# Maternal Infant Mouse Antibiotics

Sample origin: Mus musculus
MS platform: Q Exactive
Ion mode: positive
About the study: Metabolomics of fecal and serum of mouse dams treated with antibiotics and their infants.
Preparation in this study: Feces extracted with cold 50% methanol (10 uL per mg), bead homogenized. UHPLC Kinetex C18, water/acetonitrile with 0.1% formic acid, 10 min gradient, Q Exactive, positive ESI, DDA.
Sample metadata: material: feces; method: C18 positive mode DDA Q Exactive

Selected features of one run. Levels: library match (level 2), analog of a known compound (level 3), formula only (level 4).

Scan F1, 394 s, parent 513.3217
81.070  153 (C6H9+), 89.060  128, 93.070  58 (C7H9+), 95.086  137 (C7H11+), 105.070  44 (C8H9+), 107.086  126 (C8H11+), 109.101  121 (C8H13+), 119.086  47 (C9H11+), 121.101  117, 123.117  45 (C9H15+), 133.086  65, 133.101  44 (C10H13+), 135.117  102 (C10H15+), 147.117  48 (C11H15+), 149.133  80 (C11H17+), 151.076  41 (C9H11O2+), 181.086  46 (C10H13O3+), 197.081  1000 (C10H13O4+), 198.084  75, 231.102  42 (C14H15O3+), 237.112  83 (C13H17O4+), 252.123  46
ID: Ion formula probably C31H45O6+.

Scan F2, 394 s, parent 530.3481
69.070  84 (C5H9+), 79.054  47 (C6H7+), 81.070  147 (C6H9+), 93.070  110 (C7H9+), 95.086  160 (C7H11+), 107.086  137 (C8H11+), 109.101  91 (C8H13+), 119.086  218 (C9H11+), 121.101  72, 123.117  53 (C9H15+), 133.101  42 (C10H13+), 135.117  136 (C10H15+), 147.117  99 (C11H15+), 149.132  41 (C11H17+), 151.076  58 (C9H11O2+), 191.071  47 (C11H11O3+), 197.081  1000 (C10H13O4+), 198.084  85, 231.102  82 (C14H15O3+), 233.060  57 (C16H9O2+), 237.112  60 (C13H17O4+), 251.128  42 (C14H19O4+)
ID: Ion formula probably C31H48NO6+.

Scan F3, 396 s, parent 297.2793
55.055  319 (C4H7+), 57.070  685 (C4H9+), 67.055  350 (C5H7+), 69.070  898 (C5H9+), 71.086  518 (C5H11+), 81.070  813 (C6H9+), 83.086  836 (C6H11+), 85.101  313 (C6H13+), 93.070  395 (C7H9+), 95.086  848 (C7H11+), 97.065  335 (C6H9O+), 97.101  774 (C7H13+), 107.086  452 (C8H11+ loss of C11H26O2), 109.101  497 (C8H13+ loss of C11H24O2), 111.081  284 (C7H11O+ loss of C12H26O), 111.117  407 (C8H15+ loss of C11H22O2), 121.101  760, 135.117  886 (C10H15+ loss of C9H22O2), 149.133  617 (C11H17+ loss of C8H20O2), 163.148  333 (C12H19+ loss of C7H18O2), 247.242  1000 (C18H31+ loss of CH6O2), 265.253  607 (C18H33O+ loss of CH4O)
ID: Ion formula C19H37O2+; adduct and structure open.

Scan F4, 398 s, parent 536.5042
81.070  44 (C6H9+), 82.065  51 (C5H8N+), 93.070  35, 95.086  39, 250.253  82 (C17H32N+), 262.253  1000 (C18H32N+), 263.257  174, 264.269  108 (C18H34N+), 280.264  74 (C18H34NO+)
ID: Likely formula C34H65NO3 ([M+H]+, ion C34H66NO3+). Class: Sphingolipids.

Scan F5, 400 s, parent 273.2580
69.070  446 (C5H9+), 81.070  812 (C6H9+ loss of C14H24), 83.086  196 (C6H11+ loss of C14H22), 93.070  250 (C7H9+ loss of C13H24), 95.086  814 (C7H11+ loss of C13H22), 107.086  646 (C8H11+ loss of C12H22), 109.101  723 (C8H13+ loss of C12H20), 119.086  275 (C9H11+ loss of C11H22), 121.101  762, 123.117  694 (C9H15+ loss of C11H18), 135.117  495 (C10H15+ loss of C10H18), 137.133  295 (C10H17+ loss of C10H16), 147.117  218 (C11H15+ loss of C9H18), 149.133  708 (C11H17+ loss of C9H16), 161.133  332 (C12H17+ loss of C8H16), 163.149  495 (C12H19+ loss of C8H14), 177.164  239 (C13H21+ loss of C7H12), 189.164  327 (C14H21+ loss of C6H12), 191.180  209 (C14H23+ loss of C6H10), 203.180  243 (C15H23+ loss of C5H10), 217.195  473 (C16H25+ loss of C4H8), 273.258  1000 (C20H33+ (precursor))
ID: Formula only (level 4): ion C20H33+; adduct uncertain.

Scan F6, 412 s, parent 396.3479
57.070  81 (C4H9+), 60.045  85, 67.055  51 (C5H7+), 69.070  105 (C5H9+), 71.086  87 (C5H11+), 81.070  181 (C6H9+), 83.086  110, 86.097  1000 (C5H12N+), 89.060  135, 93.070  74, 95.086  189 (C7H11+), 107.086  110 (C8H11+), 109.101  150 (C8H13+), 119.086  53, 121.101  64, 123.117  52 (C9H15+), 132.102  719 (C6H14NO2+), 135.117  99 (C10H15+), 147.117  101 (C11H15+), 161.133  119 (C12H17+), 195.123  82, 196.126  59
ID: Tentative: FA 18:1 amide of leucine (C24H45NO3, [M+H]+). Double-bond position and branching are not determined.

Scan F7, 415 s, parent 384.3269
55.055  80, 57.070  75, 67.055  83, 69.070  178, 81.070  194 (C6H9+), 83.086  114 (C6H11+), 95.086  151 (C7H11+), 97.101  116 (C7H13+), 105.070  1000 (C8H9+), 106.073  92, 109.101  105 (C8H13+), 111.117  66 (C8H15+), 121.101  54, 122.097  789 (C8H12N+), 125.096  49, 135.117  68 (C10H15+), 148.076  50 (C9H10NO+), 303.305  49, 321.316  74, 338.342  218, 339.345  71, 384.328  236 (C26H42NO+ (precursor))
ID: C26H41NO, [M+H]+: FA 18:2 amide of phenethylamine or an isomer (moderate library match). The chain is known only by its carbons and double bonds.

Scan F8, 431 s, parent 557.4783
55.055  202 (C4H7+), 57.070  211 (C4H9+), 67.055  245 (C5H7+), 69.070  555 (C5H9+), 81.070  534 (C6H9+), 83.086  529 (C6H11+), 95.086  653 (C7H11+), 97.101  705 (C7H13+), 107.086  280 (C8H11+), 109.101  361 (C8H13+), 111.117  271 (C8H15+), 121.101  550, 123.117  199 (C9H15+), 133.101  265 (C10H13+), 135.117  639 (C10H15+), 139.112  241 (C9H15O+), 147.117  222 (C11H15+), 161.133  302 (C12H17+), 217.195  969 (C16H25+), 235.206  1000 (C16H27O+), 253.217  561 (C16H29O2+), 285.243  490 (C17H33O3+)
ID: C33H65O6+ fits the precursor and fragments; [M+H]+ of C33H64O6. Structure not assigned.

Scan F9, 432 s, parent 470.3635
67.055  110 (C5H7+), 69.070  208 (C5H9+), 81.070  1000 (C6H9+), 82.074  65, 83.086  114 (C6H11+), 93.070  193 (C7H9+), 95.086  492 (C7H11+), 107.086  209 (C8H11+), 109.101  332 (C8H13+), 121.101  239, 123.117  219 (C9H15+), 133.101  61 (C10H13+), 135.117  213 (C10H15+), 137.133  187 (C10H17+), 149.133  210 (C11H17+), 163.148  78 (C12H19+), 167.070  542 (C9H11O3+), 177.164  78 (C13H21+), 203.180  69 (C15H23+), 207.102  106 (C12H15O3+), 233.117  111 (C14H17O3+), 259.242  67 (C19H31+)
ID: Ion formula C30H48NO3+; adduct and structure open.

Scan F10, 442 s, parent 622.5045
55.055  310 (C4H7+), 67.055  549 (C5H7+), 69.070  494 (C5H9+), 79.054  283 (C6H7+), 81.070  1000 (C6H9+), 83.086  323 (C6H11+), 93.070  696 (C7H9+), 95.086  855 (C7H11+), 105.070  293 (C8H9+), 107.086  511 (C8H11+), 109.101  652 (C8H13+), 119.086  391 (C9H11+), 121.101  707, 123.117  316 (C9H15+), 125.096  271 (C8H13O+), 131.086  301 (C10H11+), 133.102  332 (C10H13+), 135.117  393 (C10H15+), 145.102  362 (C11H13+), 147.117  351 (C11H15+), 149.133  327 (C11H17+), 277.217  536 (C18H29O2+)
ID: Ion formula probably C37H68NO6+.
Candidates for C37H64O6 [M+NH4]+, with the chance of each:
- CCCCCC1OC1CC=CCCCCCCCC(=O)OCOC(=O)CCCCCCCC=CCC1OC1CCCCC, p=0.10
- CCCCCCCCCCC(O)C1CCC(C2CCC(C3CCC(CCCCCCCCCC4=CC(C)OC4=O)O3)O2)O1, p=0.04
- Chamuvarinin, CCCCCCC1CCCC(C2CCC(C3CCC(C(O)CCCCCCCCCCCCC4=CC(C)OC4=O)O3)O2)O1, p=0.04
- CCCCCCCCCCC(O)C1CCC(C2CCC(C(O)CCCCCCCCCC=CCC3=CC(C)OC3=O)O2)O1, p=0.04
- CCCCCCCCCCCCC(O)C1CCC(C2CCC(CC=CCCCCCCC(O)CC3=CC(C)OC3=O)O2)O1, p=0.03
- not listed, p=0.75

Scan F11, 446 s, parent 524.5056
67.055  45 (C5H7+), 81.070  57 (C6H9+), 82.065  47 (C5H8N+), 89.060  64, 93.070  33, 95.086  69 (C7H11+), 109.101  32, 121.101  34, 133.086  47, 238.253  98 (C16H32N+), 250.253  1000 (C17H32N+), 251.257  159, 252.269  41 (C17H34N+), 264.269  447 (C18H34N+), 265.272  86, 268.264  111 (C17H34NO+), 282.280  42 (C18H36NO+), 506.494  32
ID: [M+H]+ of Cer 33:1;O2, C33H65NO3 (rule-based lipid annotation).

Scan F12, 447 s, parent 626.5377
67.055  401 (C5H7+), 69.070  135 (C5H9+), 81.070  1000 (C6H9+), 83.086  157 (C6H11+), 95.086  944 (C7H11+), 97.101  170 (C7H13+), 107.086  148 (C8H11+), 109.101  578 (C8H13+), 121.101  367, 123.117  395 (C9H15+), 133.101  163 (C10H13+), 135.117  250 (C10H15+), 137.133  210 (C10H17+), 147.117  265 (C11H15+), 161.133  308 (C12H17+), 165.128  271 (C11H17O+), 179.143  251 (C12H19O+), 243.211  368 (C18H27+), 261.222  574 (C18H29O+), 279.232  564 (C18H31O2+), 280.236  131, 293.248  178 (C19H33O2+)
ID: Likely formula C37H68O6 ([M+NH4]+, ion C37H72NO6+).
Candidates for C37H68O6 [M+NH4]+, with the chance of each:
- CCCCCCC(O)CC=CCCCCCCCC(=O)OCOC(=O)CCCCCCCC=CCC(O)CCCCCC, p=0.09
- CCCCCC=CCC(O)CCCCCCCCC(=O)OCOC(=O)CCCCCCCCC(O)CC=CCCCCC, p=0.05
- not listed, p=0.86
